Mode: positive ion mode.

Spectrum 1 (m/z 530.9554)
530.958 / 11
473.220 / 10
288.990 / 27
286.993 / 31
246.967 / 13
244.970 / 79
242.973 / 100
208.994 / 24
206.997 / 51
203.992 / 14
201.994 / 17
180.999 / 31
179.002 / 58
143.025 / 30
Not annotated. It comes off at 13.9 min.

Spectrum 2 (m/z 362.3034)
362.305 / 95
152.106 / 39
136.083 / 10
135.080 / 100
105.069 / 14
The ion is C23H40NO2+. Likely class: Phenol ethers. It comes off at 13.9 min.
Peak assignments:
- 105.069 C8H9+
- 135.080 C9H11O+
- 152.106 C9H14NO+
- 362.305 C23H40NO2+ precursor

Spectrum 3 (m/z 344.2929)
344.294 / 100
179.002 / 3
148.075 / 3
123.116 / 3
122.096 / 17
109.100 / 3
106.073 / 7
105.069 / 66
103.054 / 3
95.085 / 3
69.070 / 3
C23H38NO+; most likely C23H37NO as [M+H]+. No structure assigned. It comes off at 14.0 min.
Peak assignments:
- 69.070 C5H9+
- 95.085 C7H11+
- 103.054 C8H7+
- 105.069 C8H9+
- 109.100 C8H13+
- 122.096 C8H12N+
- 123.116 C9H15+
- 148.075 C9H10NO+
- 344.294 C23H38NO+ precursor

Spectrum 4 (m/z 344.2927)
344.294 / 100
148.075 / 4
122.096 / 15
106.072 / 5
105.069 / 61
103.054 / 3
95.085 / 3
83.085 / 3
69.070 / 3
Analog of FA 16:1 amide of phenethylamine; mass difference -14.0157, -CH2. So [M+H]+ of C23H37NO. Most simply one CH2 fewer (demethylated form or lower homolog), position undetermined. The formula is firmer than the structure. It comes off at 14.0 min.
Peak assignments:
- 69.070 C5H9+
- 83.085 C6H11+
- 95.085 C7H11+
- 103.054 C8H7+
- 105.069 C8H9+
- 122.096 C8H12N+
- 148.075 C9H10NO+
- 344.294 C23H38NO+ precursor

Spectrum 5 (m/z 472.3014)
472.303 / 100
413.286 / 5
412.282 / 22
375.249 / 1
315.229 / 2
C26H43NNaO5+; most likely C26H43NO5 as [M+Na]+. No structure assigned. It comes off at 14.0 min.

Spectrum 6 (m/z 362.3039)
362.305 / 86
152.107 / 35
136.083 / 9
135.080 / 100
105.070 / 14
The ion is C23H40NO2+. Likely class: Phenol ethers. It comes off at 14.0 min.
Peak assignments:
- 105.070 C8H9+
- 135.080 C9H11O+
- 152.107 C9H14NO+
- 362.305 C23H40NO2+ precursor

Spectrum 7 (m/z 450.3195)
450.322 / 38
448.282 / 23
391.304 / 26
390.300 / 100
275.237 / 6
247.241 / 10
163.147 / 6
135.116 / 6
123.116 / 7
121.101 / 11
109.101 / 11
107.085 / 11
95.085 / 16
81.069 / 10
The ion is C26H44NO5+. It comes off at 14.0 min.
Peak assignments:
- 81.069 C6H9+
- 95.085 C7H11+
- 107.085 C8H11+
- 109.101 C8H13+
- 121.101 C9H13+
- 123.116 C9H15+
- 135.116 C10H15+
- 163.147 C12H19+
- 247.241 C18H31+
- 275.237 C19H31O+
- 390.300 C24H40NO3+ (loss of C2H4O2)
- 450.322 C26H44NO5+ precursor

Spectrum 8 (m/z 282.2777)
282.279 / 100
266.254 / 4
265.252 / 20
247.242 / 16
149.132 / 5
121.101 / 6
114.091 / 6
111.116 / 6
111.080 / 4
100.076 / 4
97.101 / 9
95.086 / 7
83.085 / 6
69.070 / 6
The ion is C18H36NO+. Likely class: Fatty Acyls. May be an in-source fragment. It comes off at 14.0 min.
Peak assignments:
- 69.070 C5H9+
- 83.085 C6H11+
- 95.086 C7H11+
- 97.101 C7H13+
- 100.076 C5H10NO+
- 111.080 C7H11O+
- 111.116 C8H15+
- 114.091 C6H12NO+
- 121.101 C9H13+
- 149.132 C11H17+
- 247.242 C18H31+ (loss of H2O + NH3)
- 265.252 C18H33O+ (loss of NH3)
- 282.279 C18H36NO+ precursor

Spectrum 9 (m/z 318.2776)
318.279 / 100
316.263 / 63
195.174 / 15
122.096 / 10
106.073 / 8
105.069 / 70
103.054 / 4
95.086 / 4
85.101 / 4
The ion is C21H36NO+. Likely class: Fatty Acyls. It comes off at 14.0 min.
Peak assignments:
- 85.101 C6H13+
- 95.086 C7H11+
- 103.054 C8H7+
- 105.069 C8H9+
- 122.096 C8H12N+
- 195.174 C13H23O+
- 318.279 C21H36NO+ precursor

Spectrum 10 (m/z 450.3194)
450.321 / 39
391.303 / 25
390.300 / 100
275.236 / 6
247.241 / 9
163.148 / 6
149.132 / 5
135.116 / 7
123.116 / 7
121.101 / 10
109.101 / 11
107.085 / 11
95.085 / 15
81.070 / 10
The ion is C26H44NO5+. It comes off at 14.0 min.
Peak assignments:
- 81.070 C6H9+
- 95.085 C7H11+
- 107.085 C8H11+
- 109.101 C8H13+
- 121.101 C9H13+
- 123.116 C9H15+
- 135.116 C10H15+
- 149.132 C11H17+
- 163.148 C12H19+
- 247.241 C18H31+
- 275.236 C19H31O+
- 390.300 C24H40NO3+ (loss of C2H4O2)
- 450.321 C26H44NO5+ precursor

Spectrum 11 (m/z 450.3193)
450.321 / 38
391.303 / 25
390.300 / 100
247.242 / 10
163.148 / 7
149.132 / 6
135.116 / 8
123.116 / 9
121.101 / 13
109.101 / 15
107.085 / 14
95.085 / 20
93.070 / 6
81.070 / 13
The ion is C26H44NO5+. It comes off at 14.1 min.
Peak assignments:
- 81.070 C6H9+
- 93.070 C7H9+
- 95.085 C7H11+
- 107.085 C8H11+
- 109.101 C8H13+
- 121.101 C9H13+
- 123.116 C9H15+
- 135.116 C10H15+
- 149.132 C11H17+
- 163.148 C12H19+
- 247.242 C18H31+
- 390.300 C24H40NO3+ (loss of C2H4O2)
- 450.321 C26H44NO5+ precursor

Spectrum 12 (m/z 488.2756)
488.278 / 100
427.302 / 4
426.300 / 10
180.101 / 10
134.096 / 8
The ion is C26H43KNO5+. Another ion of the same compound would help confirm this. It comes off at 14.1 min.
Peak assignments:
- 134.096 C9H12N+
- 180.101 C10H14NO2+
- 488.278 C26H43KNO5+ precursor

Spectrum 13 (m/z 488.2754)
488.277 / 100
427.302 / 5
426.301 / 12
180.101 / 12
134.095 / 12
The ion is C26H43KNO5+. Another ion of the same compound would help confirm this. It comes off at 14.1 min.
Peak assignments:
- 134.095 C9H12N+
- 180.101 C10H14NO2+
- 488.277 C26H43KNO5+ precursor

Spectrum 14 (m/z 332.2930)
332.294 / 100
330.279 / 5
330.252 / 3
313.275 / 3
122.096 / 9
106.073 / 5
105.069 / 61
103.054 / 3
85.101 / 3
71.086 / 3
C22H38NO+; most likely C22H37NO as [M+H]+. No structure assigned. Likely class: Fatty Acyls. It comes off at 14.1 min.
Chance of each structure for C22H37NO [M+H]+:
- phenylethylamide 331, CCCCCCCCCCCCCC(=O)NCCc1ccccc1: 30%
- none of these: 70%
Peak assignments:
- 71.086 C5H11+
- 85.101 C6H13+
- 103.054 C8H7+
- 105.069 C8H9+
- 122.096 C8H12N+
- 332.294 C22H38NO+ precursor

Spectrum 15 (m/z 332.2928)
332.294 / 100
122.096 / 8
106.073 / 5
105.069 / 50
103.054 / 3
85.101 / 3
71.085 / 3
C22H38NO+; most likely C22H37NO as [M+H]+. No structure assigned. Likely class: Fatty Acyls. It comes off at 14.1 min.
Chance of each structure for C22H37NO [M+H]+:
- phenylethylamide 331, CCCCCCCCCCCCCC(=O)NCCc1ccccc1: 30%
- none of these: 70%
Peak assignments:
- 71.085 C5H11+
- 85.101 C6H13+
- 103.054 C8H7+
- 105.069 C8H9+
- 122.096 C8H12N+
- 332.294 C22H38NO+ precursor

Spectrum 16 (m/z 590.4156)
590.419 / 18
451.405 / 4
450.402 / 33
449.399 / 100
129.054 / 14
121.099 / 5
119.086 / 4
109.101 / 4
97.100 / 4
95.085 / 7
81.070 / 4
The ion is C31H61NO7P+. Likely class: Glycerophospholipids. It comes off at 14.2 min.
Peak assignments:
- 81.070 C6H9+
- 95.085 C7H11+
- 97.100 C7H13+
- 109.101 C8H13+
- 119.086 C9H11+
- 129.054 C6H9O3+
- 449.399 C29H53O3+
- 590.419 C31H61NO7P+ precursor

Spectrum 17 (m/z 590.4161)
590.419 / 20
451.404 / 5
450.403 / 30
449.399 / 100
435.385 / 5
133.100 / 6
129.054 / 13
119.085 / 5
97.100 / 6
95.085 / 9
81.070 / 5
The ion is C31H61NO7P+. Likely class: Glycerophospholipids. It comes off at 14.3 min.
Peak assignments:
- 81.070 C6H9+
- 95.085 C7H11+
- 97.100 C7H13+
- 119.085 C9H11+
- 129.054 C6H9O3+
- 133.100 C10H13+
- 449.399 C29H53O3+
- 590.419 C31H61NO7P+ precursor

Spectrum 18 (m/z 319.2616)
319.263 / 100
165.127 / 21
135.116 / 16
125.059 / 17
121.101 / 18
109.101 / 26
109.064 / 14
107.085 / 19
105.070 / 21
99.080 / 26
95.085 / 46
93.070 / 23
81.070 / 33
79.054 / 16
The ion is C21H35O2+. It comes off at 14.3 min.
Peak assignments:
- 79.054 C6H7+
- 81.070 C6H9+
- 93.070 C7H9+
- 95.085 C7H11+
- 99.080 C6H11O+
- 105.070 C8H9+
- 107.085 C8H11+
- 109.064 C7H9O+
- 109.101 C8H13+
- 121.101 C9H13+
- 125.059 C7H9O2+
- 135.116 C10H15+
- 165.127 C11H17O+
- 319.263 C21H35O2+ precursor

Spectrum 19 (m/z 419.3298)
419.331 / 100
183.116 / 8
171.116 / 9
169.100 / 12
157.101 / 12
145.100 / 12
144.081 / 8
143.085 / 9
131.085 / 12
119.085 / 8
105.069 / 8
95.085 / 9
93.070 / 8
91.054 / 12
Tentative composition C30H43O+. It comes off at 14.3 min.
Peak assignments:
- 91.054 C7H7+
- 93.070 C7H9+
- 95.085 C7H11+
- 105.069 C8H9+
- 119.085 C9H11+
- 131.085 C10H11+
- 143.085 C11H11+
- 145.100 C11H13+
- 157.101 C12H13+
- 169.100 C13H13+
- 171.116 C13H15+
- 183.116 C14H15+
- 419.331 C30H43O+ precursor

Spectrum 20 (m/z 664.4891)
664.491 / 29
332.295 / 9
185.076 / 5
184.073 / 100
Level 3: PC 27:0 | C35H70NO8P | [M+H]+. It comes off at 14.3 min.
Peak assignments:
- 184.073 C5H15NO4P+
- 332.295 C22H38NO+
- 664.491 C35H71NO8P+ precursor

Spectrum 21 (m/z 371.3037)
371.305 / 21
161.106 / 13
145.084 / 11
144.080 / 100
tryptamine-C14:0, C24H38N2O, [M+H]+, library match (level 2). SMILES CCCCCCCCCCCCCC(=O)NCCc1c[nH]c2ccccc12 Chain, branch and double-bond positions are not determined. It comes off at 14.3 min.
Peak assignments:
- 144.080 C10H10N+
- 161.106 C10H13N2+
- 371.305 C24H39N2O+ precursor

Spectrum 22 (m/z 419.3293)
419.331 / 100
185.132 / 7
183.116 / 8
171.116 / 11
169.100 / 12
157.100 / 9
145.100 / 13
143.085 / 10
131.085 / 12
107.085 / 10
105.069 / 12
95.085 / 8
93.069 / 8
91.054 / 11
Tentative composition C30H43O+. It comes off at 14.4 min.
Peak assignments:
- 91.054 C7H7+
- 93.069 C7H9+
- 95.085 C7H11+
- 105.069 C8H9+
- 107.085 C8H11+
- 131.085 C10H11+
- 143.085 C11H11+
- 145.100 C11H13+
- 157.100 C12H13+
- 169.100 C13H13+
- 171.116 C13H15+
- 183.116 C14H15+
- 185.132 C14H17+
- 419.331 C30H43O+ precursor

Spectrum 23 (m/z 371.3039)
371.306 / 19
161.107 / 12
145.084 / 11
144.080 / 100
Level 2: tryptamine-C14:0 | C24H38N2O | [M+H]+ | CCCCCCCCCCCCCC(=O)NCCc1c[nH]c2ccccc12 Branching and double-bond position are not determined by this spectrum. It comes off at 14.4 min.
Peak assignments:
- 144.080 C10H10N+
- 161.107 C10H13N2+
- 371.306 C24H39N2O+ precursor

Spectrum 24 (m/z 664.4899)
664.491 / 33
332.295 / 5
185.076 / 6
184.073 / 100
phosphatidylcholine; PC 27:0; C35H70NO8P; [M+H]+. It comes off at 14.4 min.
Peak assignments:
- 184.073 C5H15NO4P+
- 332.295 C22H38NO+
- 664.491 C35H71NO8P+ precursor

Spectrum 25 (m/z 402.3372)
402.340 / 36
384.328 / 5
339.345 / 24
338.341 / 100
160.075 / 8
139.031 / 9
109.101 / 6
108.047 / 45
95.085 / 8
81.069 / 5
C23H48NO2S+; most likely C23H47NO2S as [M+H]+. No structure assigned. Likely class: Prenol lipids. It comes off at 14.4 min.
Chance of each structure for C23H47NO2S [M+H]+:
- sinulasulfoxide, CC(C)CCCC(C)CCCC(C)CCCC(C)CC(=O)NCC[S+](C)[O-]: 49%
- none of these: 51%
Peak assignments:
- 81.069 C6H9+
- 95.085 C7H11+
- 108.047 C3H10NOS+
- 109.101 C8H13+
- 338.341 C22H44NO+ (loss of CH4OS)
- 384.328 C23H46NOS+ (loss of H2O)
- 402.340 C23H48NO2S+ precursor

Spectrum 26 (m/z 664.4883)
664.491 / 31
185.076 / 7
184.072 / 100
Fragments are those of a phosphatidylcholine. Mass fits PC 27:0, C35H70NO8P, as [M+H]+. Sum composition; the individual chains are not resolved. It comes off at 14.5 min.
Peak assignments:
- 184.072 C5H15NO4P+
- 664.491 C35H71NO8P+ precursor

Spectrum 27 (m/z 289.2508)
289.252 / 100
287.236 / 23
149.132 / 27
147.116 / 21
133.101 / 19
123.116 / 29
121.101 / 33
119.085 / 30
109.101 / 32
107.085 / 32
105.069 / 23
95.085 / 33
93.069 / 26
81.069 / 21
The ion is C20H33O+. It comes off at 14.5 min.
Peak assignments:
- 81.069 C6H9+
- 93.069 C7H9+
- 95.085 C7H11+
- 105.069 C8H9+
- 107.085 C8H11+
- 109.101 C8H13+
- 119.085 C9H11+
- 121.101 C9H13+
- 123.116 C9H15+
- 133.101 C10H13+
- 147.116 C11H15+
- 149.132 C11H17+
- 289.252 C20H33O+ precursor

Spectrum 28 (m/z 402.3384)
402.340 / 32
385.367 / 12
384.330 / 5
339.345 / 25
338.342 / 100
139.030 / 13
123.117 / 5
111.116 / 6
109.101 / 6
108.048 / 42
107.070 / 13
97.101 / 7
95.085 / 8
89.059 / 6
C23H48NO2S+; most likely C23H47NO2S as [M+H]+. No structure assigned. Likely class: Prenol lipids. It comes off at 14.5 min.
Chance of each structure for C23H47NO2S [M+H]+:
- sinulasulfoxide, CC(C)CCCC(C)CCCC(C)CCCC(C)CC(=O)NCC[S+](C)[O-]: 49%
- none of these: 51%
Peak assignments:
- 95.085 C7H11+
- 97.101 C7H13+
- 108.048 C3H10NOS+
- 109.101 C8H13+
- 111.116 C8H15+
- 123.117 C9H15+
- 338.342 C22H44NO+ (loss of CH4OS)
- 384.330 C23H46NOS+ (loss of H2O)
- 402.340 C23H48NO2S+ precursor

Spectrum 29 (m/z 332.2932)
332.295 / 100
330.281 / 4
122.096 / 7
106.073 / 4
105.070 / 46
C22H38NO+; most likely C22H37NO as [M+H]+. No structure assigned. Likely class: Fatty Acyls. It comes off at 14.5 min.
Peak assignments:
- 105.070 C8H9+
- 122.096 C8H12N+
- 332.295 C22H38NO+ precursor

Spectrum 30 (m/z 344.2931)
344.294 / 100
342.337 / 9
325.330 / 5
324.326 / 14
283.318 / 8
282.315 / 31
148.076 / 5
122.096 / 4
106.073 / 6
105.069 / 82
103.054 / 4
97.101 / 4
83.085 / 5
The ion is C23H38NO+. It comes off at 14.5 min.
Peak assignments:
- 83.085 C6H11+
- 97.101 C7H13+
- 103.054 C8H7+
- 105.069 C8H9+
- 122.096 C8H12N+
- 148.076 C9H10NO+
- 344.294 C23H38NO+ precursor

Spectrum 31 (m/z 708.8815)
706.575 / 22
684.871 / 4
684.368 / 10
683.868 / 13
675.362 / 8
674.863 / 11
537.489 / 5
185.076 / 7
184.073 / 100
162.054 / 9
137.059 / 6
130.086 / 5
Unassigned. It comes off at 14.6 min.

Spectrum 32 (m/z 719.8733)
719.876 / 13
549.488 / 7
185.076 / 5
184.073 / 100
No confident match or formula. It comes off at 14.6 min.

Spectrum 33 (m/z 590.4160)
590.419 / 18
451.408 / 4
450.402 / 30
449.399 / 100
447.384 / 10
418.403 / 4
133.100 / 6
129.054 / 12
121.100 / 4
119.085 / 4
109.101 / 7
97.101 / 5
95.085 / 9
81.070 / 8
The ion is C31H61NO7P+. Likely class: Glycerophospholipids. It comes off at 14.8 min.
Peak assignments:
- 81.070 C6H9+
- 95.085 C7H11+
- 97.101 C7H13+
- 109.101 C8H13+
- 119.085 C9H11+
- 121.100 C9H13+
- 129.054 C6H9O3+
- 133.100 C10H13+
- 418.403 C28H52NO+
- 447.384 C29H51O3+
- 449.399 C29H53O3+
- 590.419 C31H61NO7P+ precursor

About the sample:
Organism or sample type: Callyspongia (sponge)
Sample metadata: material: frozen sponge tissue; extract: dichloromethane-methanol (1:1); setting: Solomon Islands; method: C18 reversed phase, positive ESI, Bruker ImpactII Qq-TOF
Dataset: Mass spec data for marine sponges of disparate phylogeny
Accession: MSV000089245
